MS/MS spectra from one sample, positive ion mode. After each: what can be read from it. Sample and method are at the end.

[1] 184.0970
67.0544	5	C5H7+
81.0699	15	C6H9+
93.0699	5	C7H9+ loss of C2H5NO3
121.1012	16
123.0440	5	C7H7O2+ loss of C2H7NO
123.1169	5
125.0597	29	C7H9O2+ loss of C2H5NO
139.0754	37	C8H11O2+ loss of CH3NO
141.0546	27	C7H9O3+ loss of C2H5N
157.0860	5	C8H13O3+ loss of HCN
166.0858	10	C9H12NO2+ loss of H2O
167.0703	22	C9H11O3+ loss of NH3
167.1067	11
184.0967	100	precursor
Interpretation: Likely formula C9H13NO3 ([M+H]+, ion C9H14NO3+). Elutes at 312 s.
Ranked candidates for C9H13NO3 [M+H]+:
  3-Aipta, CC(=O)C1=C(O)C(C(C)C)NC1=O, p=20%
  none of these, p=80%

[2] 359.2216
69.0700	13	C5H9+
81.0699	18	C6H9+
95.0855	17	C7H11+
97.0648	24	C6H9O+
107.0491	18	C7H7O+
107.0855	12	C8H11+
109.1012	23	C8H13+
135.0441	33	C8H7O2+
151.0390	20	C8H7O3+
203.1066	24	C13H15O2+
323.2002	19	C22H27O2+ loss of 2 H2O
341.2108	100	C22H29O3+ loss of H2O
342.2141	14
359.2215	24	precursor
Interpretation: The ion is C22H31O4+. Elutes at 313 s.

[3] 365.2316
81.0699	16	C6H9+
107.0855	14	C8H11+
109.1012	22	C8H13+
119.0855	16	C9H11+
121.1012	22	C9H13+
123.0441	40	C7H7O2+
141.0546	15	C7H9O3+
147.1169	18	C11H15+
189.1639	31	C14H21+
198.1126	29
311.2004	21	C21H27O2+ loss of 3 H2O
329.2109	48	C21H29O3+ loss of 2 H2O
347.2212	56	C21H31O4+ loss of H2O
365.2322	100	precursor
Interpretation: The ion is C21H33O5+. Elutes at 314 s.

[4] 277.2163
67.0544	17	C5H7+
81.0699	26	C6H9+
93.0700	29	C7H9+
95.0855	26	C7H11+
107.0855	23	C8H11+
109.1012	17	C8H13+
121.1012	27	C9H13+
135.1169	27	C10H15+
149.1326	20	C11H17+
226.9511	19
231.0654	26
235.9878	25
259.0614	24
277.2161	100	precursor
Interpretation: The ion is C18H29O2+. Elutes at 315 s.

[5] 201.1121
57.0702	24	C4H9+
79.0543	28	C6H7+
93.0699	29	C7H9+
109.1012	20	C8H13+ loss of C2H4O4
119.0856	28	C9H11+ loss of CH6O4
121.1012	21	C9H13+ loss of CH4O4
137.0961	29	C9H13O+ loss of CH2O2 + H2O
147.0804	27	C10H11O+ loss of 3 H2O
148.0519	20
155.0966	20
157.0579	39
165.0911	100	C10H13O2+ loss of 2 H2O
183.1028	57
201.1105	48	precursor
Interpretation: Likely formula C10H16O4 ([M+H]+, ion C10H17O4+). Elutes at 315 s.

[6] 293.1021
95.0842	5
107.0842	5
121.1013	4
135.1169	5
163.1117	6
201.0911	7	C13H13O2+ loss of C2H4O4
213.0911	6	C14H13O2+ loss of CH4O4
229.0860	24	C14H13O3+ loss of CH2O2 + H2O
231.1015	5	C14H15O3+ loss of CH2O3
239.0703	7	C15H11O3+ loss of 3 H2O
257.0809	100	C15H13O4+ loss of 2 H2O
258.0843	8
275.0915	34	C15H15O5+ loss of H2O
275.2006	15
Interpretation: C15H16O6, [M+H]+: Altenuene or an isomer (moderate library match). COc1cc(O)c2c(c1)C1=CC(O)C(O)CC1(C)OC2=O. Compound class: Organoheterocyclic compounds > Benzopyrans. Elutes at 316 s.

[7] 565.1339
193.0498	13	C10H9O4+
209.0445	13	C10H9O5+
243.0654	28	C14H11O4+
271.0604	11	C15H11O5+
272.0678	15	C15H12O5+•
273.0757	17	C15H13O5+
455.1131	8	C27H19O7+
485.1236	100	C28H21O8+ loss of CH4O4
486.1292	14
501.1207	9
529.1139	47	C29H21O10+ loss of 2 H2O
530.1170	7
547.1248	10	C29H23O11+ loss of H2O
547.3609	20
Interpretation: Likely formula C29H24O12 ([M+H]+, ion C29H25O12+). Elutes at 317 s.
Ranked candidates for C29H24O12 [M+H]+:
  COc1cc(O)c(C(=O)O)c(-c2c(C)cc(O)c(O)c2-c2c(O)c(O)cc(C)c2-c2cc(O)cc(O)c2C(=O)O)c1 (in silico), p=13%
  none of these, p=87%

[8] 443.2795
121.0648	19	C8H9O+
123.0805	12	C8H11O+
137.0962	11	C9H13O+
165.0910	15	C10H13O2+
179.1068	14	C11H15O2+
227.1430	16	C16H19O+
259.0603	18	C14H11O5+
311.2004	20	C21H27O2+
329.2110	17	C21H29O3+
389.2475	14	C27H33O2+ loss of 3 H2O
407.2578	71	C27H35O3+ loss of 2 H2O
425.2684	100	C27H37O4+ loss of H2O
426.2720	18
443.2820	52	precursor
Interpretation: The ion is C27H39O5+. Elutes at 317 s.

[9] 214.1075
57.0702	10	C4H9+
81.0700	3
85.0648	7	C5H9O+
86.0964	7	C5H12N+
88.0757	3
95.0856	3
154.0862	3
155.0705	3
172.0968	100	C8H14NO3+ loss of C2H2O
172.1696	19
173.1002	4
173.1732	4
196.0968	4
214.1077	22	precursor
Interpretation: The ion is C10H16NO4+. Elutes at 317 s.

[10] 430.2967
161.1326	12	C12H17+
170.1177	24	C9H16NO2+
182.1178	22	C10H16NO2+
214.1075	100	C10H16NO4+
215.1109	19
251.1796	20
269.1902	45
270.1937	14
394.2759	14
399.1775	15
411.2892	25
412.2859	69	C26H38NO3+ loss of H2O
413.2947	15
430.2990	17	precursor
Interpretation: [M+H]+ of C26H39NO4; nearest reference CCC(C)c1c(O)c(C(=O)C2C3C(C)CC(C)CC3C=CC2C2(C)OC2C)c(O)n1C, or a close isomer. Elutes at 320 s.

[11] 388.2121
95.0856	20	C7H11+
144.0656	23	C6H10NO3+
152.0706	27	C8H10NO2+
159.1169	15	C12H15+
173.1325	36	C13H17+
180.0656	30	C9H10NO3+
198.1125	84	C10H16NO3+
199.1482	50	C15H19+
247.1678	24
298.1801	23	C19H24NO2+ loss of C3H6O3
324.1959	25	C21H26NO2+ loss of CH2O2 + H2O
342.2063	65	C21H28NO3+ loss of CH2O2
370.2013	15	C22H28NO4+ loss of H2O
388.2137	100	precursor
Interpretation: The ion is C22H30NO5+. Elutes at 321 s.

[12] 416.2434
58.0654	25	C3H8N+
84.0444	27	C4H6NO+
102.0550	44	C4H8NO2+
120.0656	42	C4H10NO3+
135.0441	24	C8H7O2+
152.0342	43	C7H6NO3+
159.1168	24	C12H15+
170.0449	34	C7H8NO4+
173.1325	35	C13H17+
188.0554	100	C7H10NO5+
213.1638	30	C16H21+
229.1951	40	C17H25+
271.2058	56	C19H27O+
398.2309	36
Interpretation: The ion is C24H34NO5+. Elutes at 322 s.

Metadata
Source: Alternaria
Acquired on: Q Exactive
Run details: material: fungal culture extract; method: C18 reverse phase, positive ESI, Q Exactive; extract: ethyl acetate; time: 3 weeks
Study: Chemical and Genetic Fungal Diversity
Keywords: LCMS, ALTERNARIA
MassIVE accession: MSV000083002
